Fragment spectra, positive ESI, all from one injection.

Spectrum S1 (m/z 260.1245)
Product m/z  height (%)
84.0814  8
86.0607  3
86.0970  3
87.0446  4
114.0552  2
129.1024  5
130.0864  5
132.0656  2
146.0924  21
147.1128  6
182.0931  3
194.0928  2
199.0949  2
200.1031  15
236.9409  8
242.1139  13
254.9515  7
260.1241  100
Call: Ion formula C10H18N3O5+; adduct and structure open. (p = 0.98). Observed at 19 s.
Peaks: 84.0814 C5H10N+; 86.0607 C4H8NO+; 86.0970 C5H12N+; 87.0446 C4H7O2+; 114.0552 C5H8NO2+; 129.1024 C6H13N2O+; 130.0864 C6H12NO2+; 132.0656 C5H10NO3+; 146.0924 C5H12N3O2+; 147.1128 C6H15N2O2+; 182.0931 C8H12N3O2+ (C2H6O3 lost); 194.0928 C9H12N3O2+ (CH6O3 lost); 199.0949 C8H13N3O3+•; 200.1031 C8H14N3O3+ (C2H4O2 lost); 242.1139 C10H16N3O4+ (H2O lost); 260.1241 precursor

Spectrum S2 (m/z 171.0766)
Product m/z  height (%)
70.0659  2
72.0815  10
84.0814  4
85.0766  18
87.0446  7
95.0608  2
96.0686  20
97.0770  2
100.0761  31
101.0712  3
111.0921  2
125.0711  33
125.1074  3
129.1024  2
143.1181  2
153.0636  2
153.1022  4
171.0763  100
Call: Ion C7H11N2O3+, likely [M+H]+ of C7H10N2O3; structure open. (p = 0.90). Observed at 21 s.
Peaks: 70.0659 C4H8N+; 72.0815 C4H10N+ (C3HNO3 lost); 84.0814 C5H10N+ (C2HNO3 lost); 85.0766 C4H9N2+ (C3H2O3 lost); 87.0446 C4H7O2+ (C3H4N2O lost); 95.0608 C5H7N2+ (C2H4O3 lost); 97.0770 C5H9N2+ (C2H2O3 lost); 100.0761 C5H10NO+ (C2HNO2 lost); 101.0712 C4H9N2O+ (C3H2O2 lost); 125.0711 C6H9N2O+ (CH2O2 lost); 171.0763 precursor
Chance of each structure for C7H10N2O3 [M+H]+: 1-methyl-5-imidazolelactic acid, Cn1cncc1CC(O)C(=O)O (41%); not listed (59%)

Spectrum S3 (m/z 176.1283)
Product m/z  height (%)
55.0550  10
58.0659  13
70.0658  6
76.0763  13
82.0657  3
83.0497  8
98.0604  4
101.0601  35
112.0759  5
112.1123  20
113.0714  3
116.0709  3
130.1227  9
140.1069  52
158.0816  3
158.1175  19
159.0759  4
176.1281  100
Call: Ion C8H18NO3+, likely [M+H]+ of C8H17NO3; structure open. (p = 0.96). Observed at 21 s.
Peaks: 55.0550 C4H7+; 58.0659 C3H8N+; 70.0658 C4H8N+; 76.0763 C3H10NO+; 82.0657 C5H8N+ (C3H10O3 lost); 83.0497 C5H7O+ (C3H11NO2 lost); 98.0604 C5H8NO+ (C3H10O2 lost); 101.0601 C5H9O2+ (C3H9NO lost); 112.0759 C6H10NO+ (C2H8O2 lost); 112.1123 C7H14N+ (CH2O2 + H2O lost); 116.0709 C5H10NO2+ (C3H8O lost); 130.1227 C7H16NO+ (CH2O2 lost); 140.1069 C8H14NO+ (2 H2O lost); 158.1175 C8H16NO2+ (H2O lost); 176.1281 precursor
Chance of each structure for C8H17NO3 [M+H]+: 5-(2-hydroxypropylamino)pentanoic acid, CC(O)CNCCCCC(=O)O (33%); 5-(1-hydroxypropan-2-ylamino)pentanoic acid, CC(CO)NCCCCC(=O)O (6%); not listed (61%)

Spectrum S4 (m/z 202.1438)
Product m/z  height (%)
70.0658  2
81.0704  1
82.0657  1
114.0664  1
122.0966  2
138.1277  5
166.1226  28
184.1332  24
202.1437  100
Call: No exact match. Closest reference: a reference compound, CC(O)CNCCCCCC(=O)O ([M+H]+ 190.1438), shifted by +12.0000 (+C). Ion C10H20NO3+, neutral C10H19NO3. Observed at 22 s.
Peaks: 70.0658 C4H8N+; 81.0704 C6H9+; 138.1277 C9H16N+ (CH2O2 + H2O lost); 166.1226 C10H16NO+ (2 H2O lost); 184.1332 C10H18NO2+ (H2O lost); 202.1437 precursor

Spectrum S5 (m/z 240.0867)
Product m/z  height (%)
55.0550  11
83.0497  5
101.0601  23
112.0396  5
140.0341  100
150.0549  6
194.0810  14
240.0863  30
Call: Ion C11H14NO5+, likely [M+H]+ of C11H13NO5; structure open. Likely class: Pyridines and derivatives. (p = 0.94). Observed at 22 s.
Peaks: 55.0550 C4H7+; 83.0497 C5H7O+; 101.0601 C5H9O2+; 112.0396 C5H6NO2+; 140.0341 C6H6NO3+; 150.0549 C8H8NO2+ (C3H6O3 lost); 194.0810 C10H12NO3+ (CH2O2 lost); 240.0863 precursor

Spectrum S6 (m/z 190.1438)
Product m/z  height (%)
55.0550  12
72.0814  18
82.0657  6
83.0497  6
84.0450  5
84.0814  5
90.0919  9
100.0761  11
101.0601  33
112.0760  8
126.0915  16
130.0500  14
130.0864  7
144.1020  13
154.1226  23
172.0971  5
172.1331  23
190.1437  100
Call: Ion C9H20NO3+, likely [M+H]+ of C9H19NO3; structure open. (p = 0.98). Observed at 22 s.
Peaks: 55.0550 C4H7+; 72.0814 C4H10N+; 82.0657 C5H8N+; 83.0497 C5H7O+; 84.0450 C4H6NO+; 84.0814 C5H10N+; 90.0919 C4H12NO+; 100.0761 C5H10NO+ (C4H10O2 lost); 101.0601 C5H9O2+ (C4H11NO lost); 112.0760 C6H10NO+ (C3H10O2 lost); 126.0915 C7H12NO+ (C2H8O2 lost); 130.0864 C6H12NO2+ (C3H8O lost); 144.1020 C7H14NO2+ (C2H6O lost); 154.1226 C9H16NO+ (2 H2O lost); 172.1331 C9H18NO2+ (H2O lost); 190.1437 precursor
Chance of each structure for C9H19NO3 [M+H]+: CC(O)C(C)NCCCCC(=O)O (in silico) (8%); 5-(4-hydroxybutylamino)pentanoic acid, O=C(O)CCCCNCCCCO (7%); not listed (85%)

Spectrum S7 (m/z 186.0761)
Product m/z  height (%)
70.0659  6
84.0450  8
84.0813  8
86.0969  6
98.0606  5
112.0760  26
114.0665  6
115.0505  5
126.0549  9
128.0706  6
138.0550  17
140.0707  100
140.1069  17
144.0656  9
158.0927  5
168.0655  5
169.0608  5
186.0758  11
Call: Ion formula C8H12NO4+; adduct and structure open. (p = 1.00). Observed at 25 s.
Peaks: 70.0659 C4H8N+; 84.0450 C4H6NO+; 84.0813 C5H10N+; 86.0969 C5H12N+ (C3O4 lost); 98.0606 C5H8NO+ (C3H4O3 lost); 112.0760 C6H10NO+ (C2H2O3 lost); 126.0549 C6H8NO2+ (C2H4O2 lost); 128.0706 C6H10NO2+ (C2H2O2 lost); 138.0550 C7H8NO2+ (CH4O2 lost); 140.0707 C7H10NO2+ (CH2O2 lost); 144.0656 C6H10NO3+ (C2H2O lost); 168.0655 C8H10NO3+ (H2O lost); 186.0758 precursor

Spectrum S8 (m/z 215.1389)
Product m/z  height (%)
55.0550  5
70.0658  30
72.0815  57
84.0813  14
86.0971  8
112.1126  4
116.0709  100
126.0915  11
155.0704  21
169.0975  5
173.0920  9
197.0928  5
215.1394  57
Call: Ion formula C10H19N2O3+; adduct and structure open. Likely class: Carboxylic acids and derivatives. (p = 1.00). Observed at 26 s.
Peaks: 55.0550 C4H7+; 70.0658 C4H8N+; 72.0815 C4H10N+; 84.0813 C5H10N+; 86.0971 C5H12N+; 112.1126 C7H14N+; 116.0709 C5H10NO2+ (C5H9NO lost); 126.0915 C7H12NO+ (C3H7NO2 lost); 155.0704 C8H11O3+ (C2H8N2 lost); 169.0975 C8H13N2O2+ (C2H6O lost); 173.0920 C7H13N2O3+ (C3H6 lost); 215.1394 precursor

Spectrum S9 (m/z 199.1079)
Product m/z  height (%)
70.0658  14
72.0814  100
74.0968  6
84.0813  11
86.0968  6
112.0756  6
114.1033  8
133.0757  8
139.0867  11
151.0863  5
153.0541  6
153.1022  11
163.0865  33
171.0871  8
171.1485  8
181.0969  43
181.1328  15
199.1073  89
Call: Ion formula C9H15N2O3+; adduct and structure open. (p = 0.99). Observed at 27 s.
Peaks: 70.0658 C4H8N+; 72.0814 C4H10N+; 74.0968 C4H12N+; 84.0813 C5H10N+; 86.0968 C5H12N+; 112.0756 C6H10NO+ (C3H5NO2 lost); 133.0757 C8H9N2+ (CH6O3 lost); 139.0867 C7H11N2O+ (C2H4O2 lost); 151.0863 C8H11N2O+ (CH4O2 lost); 153.0541 C8H9O3+ (CH6N2 lost); 153.1022 C8H13N2O+ (CH2O2 lost); 163.0865 C9H11N2O+ (2 H2O lost); 181.0969 C9H13N2O2+ (H2O lost); 199.1073 precursor

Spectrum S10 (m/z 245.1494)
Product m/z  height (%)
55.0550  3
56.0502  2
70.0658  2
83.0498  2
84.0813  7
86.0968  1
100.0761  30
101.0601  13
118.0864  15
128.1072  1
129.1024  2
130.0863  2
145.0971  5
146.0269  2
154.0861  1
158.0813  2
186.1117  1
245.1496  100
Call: Ion formula C11H21N2O4+; adduct and structure open. Likely class: Carboxylic acids and derivatives. (p = 1.00). Observed at 27 s.
Peaks: 55.0550 C4H7+; 56.0502 C3H6N+; 70.0658 C4H8N+; 83.0498 C5H7O+; 84.0813 C5H10N+; 86.0968 C5H12N+; 100.0761 C5H10NO+; 101.0601 C5H9O2+; 118.0864 C5H12NO2+; 128.1072 C7H14NO+; 129.1024 C6H13N2O+; 130.0863 C6H12NO2+; 145.0971 C6H13N2O2+; 154.0861 C8H12NO2+ (C3H9NO2 lost); 158.0813 C7H12NO3+ (C4H9NO lost); 245.1496 precursor

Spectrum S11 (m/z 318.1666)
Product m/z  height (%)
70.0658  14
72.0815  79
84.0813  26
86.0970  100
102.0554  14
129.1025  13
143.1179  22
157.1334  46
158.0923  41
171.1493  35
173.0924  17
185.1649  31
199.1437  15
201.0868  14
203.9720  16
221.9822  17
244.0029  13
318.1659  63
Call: Ion C13H24N3O6+, likely [M+H]+ of C13H23N3O6; structure open. (p = 0.94). Observed at 28 s.
Peaks: 70.0658 C4H8N+; 72.0815 C4H10N+; 84.0813 C5H10N+; 86.0970 C5H12N+; 102.0554 C4H8NO2+; 129.1025 C6H13N2O+; 143.1179 C7H15N2O+; 157.1334 C8H17N2O+; 158.0923 C6H12N3O2+; 171.1493 C9H19N2O+; 173.0924 C7H13N2O3+; 185.1649 C10H21N2O+; 199.1437 C10H19N2O2+; 201.0868 C8H13N2O4+; 318.1659 precursor
Chance of each structure for C13H23N3O6 [M+H]+: Ala-Val-Glu, CC(N)C(=O)NC(C(=O)NC(CCC(=O)O)C(=O)O)C(C)C (8%); Val-Ala-Glu, CC(NC(=O)C(N)C(C)C)C(=O)NC(CCC(=O)O)C(=O)O (7%); Gly-Ile-Glu, CCC(C)C(NC(=O)CN)C(=O)NC(CCC(=O)O)C(=O)O (3%); not listed (82%)

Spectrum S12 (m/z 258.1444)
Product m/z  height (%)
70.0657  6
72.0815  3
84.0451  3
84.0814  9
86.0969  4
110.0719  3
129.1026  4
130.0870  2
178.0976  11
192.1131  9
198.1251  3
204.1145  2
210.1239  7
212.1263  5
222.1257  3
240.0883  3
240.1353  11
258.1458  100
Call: Ion formula probably C11H20N3O4+. Likely class: Carboxylic acids and derivatives. (p = 0.61). Observed at 29 s.
Peaks: 70.0657 C4H8N+; 72.0815 C4H10N+; 84.0451 C4H6NO+; 84.0814 C5H10N+; 86.0969 C5H12N+; 110.0719 C5H8N3+; 129.1026 C6H13N2O+; 130.0870 C6H12NO2+; 178.0976 C9H12N3O+ (C2H8O3 lost); 192.1131 C10H14N3O+ (CH6O3 lost); 204.1145 C11H14N3O+ (3 H2O lost); 210.1239 C10H16N3O2+ (CH4O2 lost); 240.1353 C11H18N3O3+ (H2O lost); 258.1458 precursor
Chance of each structure: PyroGlu-Lys, NCCCCC(NC(=O)C1CCC(=O)N1)C(=O)O as [M+H]+ (5%); lysylglutamic acid, NCCCCC(N)C(=O)NC(CCC(=O)O)C(=O)O as [M+H-H2O]+ (5%); not listed (90%)

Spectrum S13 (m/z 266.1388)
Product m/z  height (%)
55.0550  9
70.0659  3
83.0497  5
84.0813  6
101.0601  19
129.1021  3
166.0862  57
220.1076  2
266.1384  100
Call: Ion formula C14H20NO4+; adduct and structure open. (p = 0.99). Observed at 29 s.
Peaks: 55.0550 C4H7+; 70.0659 C4H8N+; 83.0497 C5H7O+; 84.0813 C5H10N+; 101.0601 C5H9O2+; 166.0862 C9H12NO2+; 266.1384 precursor

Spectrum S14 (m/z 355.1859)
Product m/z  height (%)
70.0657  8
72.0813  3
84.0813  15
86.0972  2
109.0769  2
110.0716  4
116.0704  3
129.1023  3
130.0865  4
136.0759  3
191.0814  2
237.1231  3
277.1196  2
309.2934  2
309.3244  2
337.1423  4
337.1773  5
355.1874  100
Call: C17H27N2O6+ fits the precursor and fragments; [M+H]+ of C17H26N2O6. Structure not assigned. Observed at 30 s.
Peaks: 70.0657 C4H8N+; 72.0813 C4H10N+; 84.0813 C5H10N+; 86.0972 C5H12N+; 109.0769 C6H9N2+; 116.0704 C5H10NO2+; 129.1023 C6H13N2O+; 130.0865 C6H12NO2+; 136.0759 C8H10NO+; 191.0814 C10H11N2O2+; 237.1231 C12H17N2O3+; 277.1196 C14H17N2O4+ (C3H10O2 lost); 337.1773 C17H25N2O5+ (H2O lost); 355.1874 precursor

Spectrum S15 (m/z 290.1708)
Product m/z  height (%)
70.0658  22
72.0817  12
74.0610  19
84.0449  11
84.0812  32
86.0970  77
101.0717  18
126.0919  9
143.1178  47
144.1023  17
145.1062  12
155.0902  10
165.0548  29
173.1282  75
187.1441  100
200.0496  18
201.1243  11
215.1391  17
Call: Ion C12H24N3O5+, likely [M+H]+ of C12H23N3O5; structure open. (p = 0.94). Observed at 30 s.
Peaks: 70.0658 C4H8N+; 72.0817 C4H10N+; 74.0610 C3H8NO+; 84.0449 C4H6NO+; 84.0812 C5H10N+; 86.0970 C5H12N+; 101.0717 C4H9N2O+; 126.0919 C7H12NO+; 143.1178 C7H15N2O+; 144.1023 C7H14NO2+; 165.0548 C9H9O3+; 173.1282 C8H17N2O2+; 187.1441 C9H19N2O2+; 201.1243 C9H17N2O3+ (C3H7NO2 lost); 215.1391 C10H19N2O3+ (C2H5NO2 lost)
Chance of each structure for C12H23N3O5 [M+H]+: Leu-Ser-Ala, CC(C)CC(N)C(=O)NC(CO)C(=O)NC(C)C(=O)O (16%); Ile-Ser-Ala, CCC(C)C(N)C(=O)NC(CO)C(=O)NC(C)C(=O)O (5%); not listed (79%)

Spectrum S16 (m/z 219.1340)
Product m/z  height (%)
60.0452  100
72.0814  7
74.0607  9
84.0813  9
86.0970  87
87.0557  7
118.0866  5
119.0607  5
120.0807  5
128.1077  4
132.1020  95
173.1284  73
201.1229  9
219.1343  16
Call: Neutral formula C9H18N2O4 ([M+H]+); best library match Serylleucine, SMILES CC(C)CC(NC(=O)C(N)CO)C(=O)O. Ambiguous: Ser-Ile (CCC(C)C(NC(=O)C(N)CO)C(=O)O) fits too. (Carboxylic acids and derivatives). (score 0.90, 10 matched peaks). Observed at 31 s.
Peaks: 60.0452 C2H6NO+; 72.0814 C4H10N+; 74.0607 C3H8NO+; 84.0813 C5H10N+; 86.0970 C5H12N+; 87.0557 C3H7N2O+; 128.1077 C7H14NO+ (C2H5NO3 lost); 132.1020 C6H14NO2+ (C3H5NO2 lost); 173.1284 C8H17N2O2+ (CH2O2 lost); 201.1229 C9H17N2O3+ (H2O lost); 219.1343 precursor

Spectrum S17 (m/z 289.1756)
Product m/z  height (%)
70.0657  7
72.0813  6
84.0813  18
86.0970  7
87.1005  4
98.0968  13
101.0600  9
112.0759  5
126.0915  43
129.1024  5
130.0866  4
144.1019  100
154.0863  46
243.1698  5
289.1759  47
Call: Ion C13H25N2O5+, likely [M+H]+ of C13H24N2O5; structure open. Likely class: Carboxylic acids and derivatives. (p = 0.92). Observed at 31 s.
Peaks: 70.0657 C4H8N+; 72.0813 C4H10N+; 84.0813 C5H10N+; 86.0970 C5H12N+; 98.0968 C6H12N+; 101.0600 C5H9O2+; 112.0759 C6H10NO+; 126.0915 C7H12NO+; 129.1024 C6H13N2O+; 130.0866 C6H12NO2+; 144.1019 C7H14NO2+; 154.0863 C8H12NO2+; 243.1698 C12H23N2O3+ (CH2O2 lost); 289.1759 precursor

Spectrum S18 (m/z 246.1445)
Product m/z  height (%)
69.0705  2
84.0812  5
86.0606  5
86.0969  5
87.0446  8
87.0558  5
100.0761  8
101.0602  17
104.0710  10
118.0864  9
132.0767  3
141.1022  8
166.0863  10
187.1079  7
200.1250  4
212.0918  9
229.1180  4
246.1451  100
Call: Ion C10H20N3O4+, likely [M+H]+ of C10H19N3O4; structure open. Likely class: Carboxylic acids and derivatives. (p = 0.97). Observed at 31 s.
Peaks: 69.0705 C5H9+; 84.0812 C5H10N+; 86.0606 C4H8NO+; 86.0969 C5H12N+; 87.0446 C4H7O2+; 87.0558 C3H7N2O+; 100.0761 C5H10NO+; 101.0602 C5H9O2+; 104.0710 C4H10NO2+; 118.0864 C5H12NO2+; 132.0767 C4H10N3O2+; 141.1022 C7H13N2O+; 166.0863 C9H12NO2+ (CH8N2O2 lost); 187.1079 C8H15N2O3+ (C2H5NO lost); 229.1180 C10H17N2O4+ (NH3 lost); 246.1451 precursor
Chance of each structure for C10H19N3O4 [M+H]+: Asparaginyl-Isoleucine, CCC(C)C(NC(=O)C(N)CC(N)=O)C(=O)O (6%); Asn-Leu, CC(C)CC(NC(=O)C(N)CC(N)=O)C(=O)O (5%); not listed (89%)

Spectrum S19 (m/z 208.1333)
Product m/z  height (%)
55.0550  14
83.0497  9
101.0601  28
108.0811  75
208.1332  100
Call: Ion formula C12H18NO2+; adduct and structure open. (p = 1.00). Observed at 32 s.
Peaks: 55.0550 C4H7+; 83.0497 C5H7O+; 101.0601 C5H9O2+; 108.0811 C7H10N+; 208.1332 precursor

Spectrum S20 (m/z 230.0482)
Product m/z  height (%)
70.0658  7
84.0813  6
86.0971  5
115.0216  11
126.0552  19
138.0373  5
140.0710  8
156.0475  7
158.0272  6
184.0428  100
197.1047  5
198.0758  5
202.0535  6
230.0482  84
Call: Ion C9H12NO4S+, likely [M+H]+ of C9H11NO4S; structure open. Likely class: Carboxylic acids and derivatives. (p = 0.76). Observed at 33 s.
Peaks: 70.0658 C4H8N+; 84.0813 C5H10N+; 115.0216 C5H7OS+; 126.0552 C6H8NO2+; 138.0373 C7H8NS+ (C2H4O4 lost); 140.0710 C7H10NO2+ (C2H2O2S lost); 156.0475 C7H10NOS+ (C2H2O3 lost); 158.0272 C6H8NO2S+ (C3H4O2 lost); 184.0428 C8H10NO2S+ (CH2O2 lost); 198.0758 C9H12NO4+ (S lost); 202.0535 C8H12NO3S+ (CO lost); 230.0482 precursor
Chance of each structure for C9H11NO4S [M+H]+: CC1=C(C)C(=O)N(C(CS)C(=O)O)C1=O (in silico) (7%); CC1=C(O)C(=O)C2(C)SCC(C(=O)O)N12 (5%); not listed (88%)

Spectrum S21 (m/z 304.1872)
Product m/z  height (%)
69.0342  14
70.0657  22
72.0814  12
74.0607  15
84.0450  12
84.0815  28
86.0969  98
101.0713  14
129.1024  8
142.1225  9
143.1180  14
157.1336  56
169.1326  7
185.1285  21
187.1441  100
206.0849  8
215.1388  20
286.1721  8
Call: Ion C13H26N3O5+, likely [M+H]+ of C13H25N3O5; structure open. Likely class: Polypeptides. (p = 0.96). Observed at 33 s.
Peaks: 69.0342 C4H5O+; 70.0657 C4H8N+; 72.0814 C4H10N+; 74.0607 C3H8NO+; 84.0450 C4H6NO+; 84.0815 C5H10N+; 86.0969 C5H12N+; 101.0713 C4H9N2O+; 129.1024 C6H13N2O+; 142.1225 C8H16NO+; 143.1180 C7H15N2O+; 157.1336 C8H17N2O+; 185.1285 C9H17N2O2+; 187.1441 C9H19N2O2+; 215.1388 C10H19N2O3+ (C3H7NO2 lost)
Chance of each structure for C13H25N3O5 [M+H]+: Ile-Ala-Thr, CCC(C)C(N)C(=O)NC(C)C(=O)NC(C(=O)O)C(C)O (23%); Leu-Ala-Thr, CC(C)CC(N)C(=O)NC(C)C(=O)NC(C(=O)O)C(C)O (6%); not listed (71%)

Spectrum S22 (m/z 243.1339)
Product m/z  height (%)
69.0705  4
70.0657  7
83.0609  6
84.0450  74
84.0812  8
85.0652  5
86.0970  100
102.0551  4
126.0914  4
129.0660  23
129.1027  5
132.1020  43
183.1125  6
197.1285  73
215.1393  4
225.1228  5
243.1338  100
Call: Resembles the [M+H]+ spectrum of Pyroglutamylvaline (CC(C)C(NC(=O)C1CCC(=O)N1)C(=O)O, m/z 229.1183); the precursor differs by +CH2. Ion C11H19N2O4+, neutral C11H18N2O4. The formula is firmer than the structure. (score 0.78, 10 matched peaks). Observed at 34 s.
Peaks: 69.0705 C5H9+; 70.0657 C4H8N+; 84.0450 C4H6NO+; 84.0812 C5H10N+; 86.0970 C5H12N+; 129.0660 C5H9N2O2+; 132.1020 C6H14NO2+; 183.1125 C9H15N2O2+ (C2H4O2 lost); 197.1285 C10H17N2O2+ (CH2O2 lost); 243.1338 precursor

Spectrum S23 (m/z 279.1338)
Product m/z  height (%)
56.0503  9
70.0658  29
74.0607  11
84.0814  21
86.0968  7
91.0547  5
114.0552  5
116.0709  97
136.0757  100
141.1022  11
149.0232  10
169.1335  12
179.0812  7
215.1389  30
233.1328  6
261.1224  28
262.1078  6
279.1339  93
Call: [M+H]+ of C14H18N2O4. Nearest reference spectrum tyrosyl-proline, NC(Cc1ccc(O)cc1)C(=O)N1CCCC1C(=O)O; the fit is partial, so an isomer is as likely. (Organic acids and derivatives / Carboxylic acids and derivatives). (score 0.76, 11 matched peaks). Observed at 35 s.
Peaks: 70.0658 C4H8N+; 84.0814 C5H10N+; 86.0968 C5H12N+; 91.0547 C7H7+; 114.0552 C5H8NO2+; 116.0709 C5H10NO2+; 136.0757 C8H10NO+; 149.0232 C8H5O3+; 262.1078 C14H16NO4+ (NH3 lost); 279.1339 precursor

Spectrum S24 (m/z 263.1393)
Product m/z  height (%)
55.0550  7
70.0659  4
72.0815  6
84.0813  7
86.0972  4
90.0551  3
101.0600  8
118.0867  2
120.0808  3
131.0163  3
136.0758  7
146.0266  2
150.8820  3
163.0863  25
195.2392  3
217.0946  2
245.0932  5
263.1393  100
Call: Ion formula C14H19N2O3+; adduct and structure open. (p = 0.97). Observed at 35 s.
Peaks: 55.0550 C4H7+; 70.0659 C4H8N+; 72.0815 C4H10N+; 84.0813 C5H10N+; 86.0972 C5H12N+; 90.0551 C3H8NO2+; 101.0600 C5H9O2+; 118.0867 C5H12NO2+; 120.0808 C8H10N+; 136.0758 C8H10NO+; 163.0863 C9H11N2O+; 263.1393 precursor

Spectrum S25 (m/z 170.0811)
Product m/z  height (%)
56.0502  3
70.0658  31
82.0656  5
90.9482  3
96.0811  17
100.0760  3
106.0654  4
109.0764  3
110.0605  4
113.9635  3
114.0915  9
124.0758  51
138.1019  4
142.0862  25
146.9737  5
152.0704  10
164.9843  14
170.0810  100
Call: Ion formula C8H12NO3+; adduct and structure open. (p = 1.00). Observed at 35 s.
Peaks: 56.0502 C3H6N+; 70.0658 C4H8N+; 82.0656 C5H8N+ (C3H4O3 lost); 96.0811 C6H10N+ (C2H2O3 lost); 100.0760 C5H10NO+ (C3H2O2 lost); 106.0654 C7H8N+ (CH2O2 + H2O lost); 110.0605 C6H8NO+ (C2H4O2 lost); 114.0915 C6H12NO+ (C2O2 lost); 124.0758 C7H10NO+ (CH2O2 lost); 142.0862 C7H12NO2+ (CO lost); 152.0704 C8H10NO2+ (H2O lost); 170.0810 precursor
Chance of each structure for C8H11NO3 [M+H]+: CC1OC(=O)C2CCCN2C1=O (13%); not listed (87%)

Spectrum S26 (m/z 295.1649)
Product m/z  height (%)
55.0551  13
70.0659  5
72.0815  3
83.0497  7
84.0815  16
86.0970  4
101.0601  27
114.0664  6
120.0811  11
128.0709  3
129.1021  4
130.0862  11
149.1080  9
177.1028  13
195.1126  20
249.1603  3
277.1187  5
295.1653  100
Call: Ion formula probably C15H23N2O4+. (p = 0.78). Observed at 36 s.
Peaks: 55.0551 C4H7+; 70.0659 C4H8N+; 72.0815 C4H10N+; 83.0497 C5H7O+; 84.0815 C5H10N+; 86.0970 C5H12N+; 101.0601 C5H9O2+; 120.0811 C8H10N+; 128.0709 C6H10NO2+; 129.1021 C6H13N2O+; 130.0862 C6H12NO2+; 149.1080 C9H13N2+; 177.1028 C10H13N2O+; 195.1126 C10H15N2O2+; 249.1603 C14H21N2O2+ (CH2O2 lost); 295.1653 precursor

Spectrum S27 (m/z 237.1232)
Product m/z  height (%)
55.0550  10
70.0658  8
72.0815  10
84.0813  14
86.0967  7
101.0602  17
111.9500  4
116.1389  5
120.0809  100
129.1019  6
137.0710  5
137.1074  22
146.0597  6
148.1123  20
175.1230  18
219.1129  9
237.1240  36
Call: Ion C12H17N2O3+, likely [M+H]+ of C12H16N2O3; structure open. (p = 0.71). Observed at 36 s.
Peaks: 55.0550 C4H7+; 70.0658 C4H8N+; 72.0815 C4H10N+; 84.0813 C5H10N+; 86.0967 C5H12N+; 101.0602 C5H9O2+; 120.0809 C8H10N+; 129.1019 C6H13N2O+; 137.0710 C7H9N2O+; 137.1074 C8H13N2+; 146.0597 C9H8NO+ (C3H9NO2 lost); 148.1123 C10H14N+ (C2H3NO3 lost); 175.1230 C11H15N2+ (CH2O3 lost); 219.1129 C12H15N2O2+ (H2O lost); 237.1240 precursor

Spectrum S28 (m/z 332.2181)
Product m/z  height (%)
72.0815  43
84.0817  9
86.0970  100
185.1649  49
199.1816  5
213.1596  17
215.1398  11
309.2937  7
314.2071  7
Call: Ion C15H30N3O5+, likely [M+H]+ of C15H29N3O5; structure open. (p = 0.97). Observed at 40 s.
Peaks: 72.0815 C4H10N+; 84.0817 C5H10N+; 86.0970 C5H12N+; 185.1649 C10H21N2O+; 199.1816 C11H23N2O+; 213.1596 C11H21N2O2+; 215.1398 C10H19N2O3+; 314.2071 C15H28N3O4+ (H2O lost)
Chance of each structure for C15H29N3O5 [M+H]+: Leu-Val-Thr, CC(C)CC(N)C(=O)NC(C(=O)NC(C(=O)O)C(C)O)C(C)C (9%); Ile-Val-Thr, CCC(C)C(N)C(=O)NC(C(=O)NC(C(=O)O)C(C)O)C(C)C (3%); not listed (88%)

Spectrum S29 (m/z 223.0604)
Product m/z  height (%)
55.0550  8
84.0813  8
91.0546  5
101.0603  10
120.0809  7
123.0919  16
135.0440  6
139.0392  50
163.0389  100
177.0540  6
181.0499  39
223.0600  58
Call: Ion formula C11H11O5+; adduct and structure open. (p = 0.98). Observed at 40 s.
Peaks: 55.0550 C4H7+; 91.0546 C7H7+; 135.0440 C8H7O2+ (C3H4O3 lost); 139.0392 C7H7O3+ (C4H4O2 lost); 163.0389 C9H7O3+ (C2H4O2 lost); 177.0540 C10H9O3+ (CH2O2 lost); 181.0499 C9H9O4+ (C2H2O lost); 223.0600 precursor

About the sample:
Species: Homo sapiens
MS platform: Q Exactive
Study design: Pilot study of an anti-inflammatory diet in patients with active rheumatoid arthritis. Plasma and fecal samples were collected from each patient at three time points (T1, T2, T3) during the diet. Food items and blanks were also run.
Sample: material: feces; clinical group: rheumatoid arthritis; time: visit T3; extract: methanol-water (1:1); method: C18 reverse phase, ESI positive, Q Exactive; treatment: anti-inflammatory diet
Dataset: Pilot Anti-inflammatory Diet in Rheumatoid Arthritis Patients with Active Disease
Keywords: rheumatoid arthritis, diet
Accession: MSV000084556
